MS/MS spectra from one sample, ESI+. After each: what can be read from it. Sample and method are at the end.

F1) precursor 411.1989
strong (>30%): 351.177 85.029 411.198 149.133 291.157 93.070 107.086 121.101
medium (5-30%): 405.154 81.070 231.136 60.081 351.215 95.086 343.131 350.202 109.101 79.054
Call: Ion C19H32NaO8+, likely [M+Na]+ of C19H32O8; structure open. Class: Carboxylic acids and derivatives. Estimated probability 0.94. Retention 5.4 min.
Fragment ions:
79.054 C6H7+
81.070 C6H9+
85.029 C4H5O2+
93.070 C7H9+
95.086 C7H11+
107.086 C8H11+
109.101 C8H13+
121.101 C9H13+
149.133 C11H17+
231.136 C13H20NaO2+
291.157 C15H24NaO4+
351.177 C17H28NaO6+ loss of C2H4O2
411.198 precursor

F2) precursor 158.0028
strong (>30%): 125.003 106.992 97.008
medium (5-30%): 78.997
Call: Unknown. Retention 5.4 min.

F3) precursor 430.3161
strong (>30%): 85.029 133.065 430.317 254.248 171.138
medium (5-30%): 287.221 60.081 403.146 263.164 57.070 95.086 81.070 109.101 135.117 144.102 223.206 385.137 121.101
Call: acylcarnitine; CAR 16:1;O2; C23H43NO6; [M+H]+. The places of the oxygens and of any double bond are not determined. Retention 5.4 min.
Fragment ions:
57.070 C4H9+
60.081 C3H10N+
81.070 C6H9+
85.029 C4H5O2+
95.086 C7H11+
109.101 C8H13+
121.101 C9H13+
133.065 C9H9O+
135.117 C10H15+
144.102 C7H14NO2+
171.138 C10H19O2+
223.206 C15H27O+
254.248 C16H32NO+
287.221 C16H31O4+
430.317 precursor

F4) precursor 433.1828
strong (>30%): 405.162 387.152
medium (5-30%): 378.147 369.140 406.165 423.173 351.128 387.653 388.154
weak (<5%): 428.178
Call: Not annotated. Retention 5.4 min.

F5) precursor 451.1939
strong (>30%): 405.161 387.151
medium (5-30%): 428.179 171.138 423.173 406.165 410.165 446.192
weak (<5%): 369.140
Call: Not annotated. Retention 5.4 min.

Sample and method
Source: Homo sapiens
MS platform: Q Exactive
Study design: Untargeted metabolomics of stool from healthy participants, part of a study of eating behavior development.
Extract: ethanol-water (9:1)
Material: stool
Method: C18 RP-UHPLC, Q Exactive, positive mode
Clinical group: healthy
Title: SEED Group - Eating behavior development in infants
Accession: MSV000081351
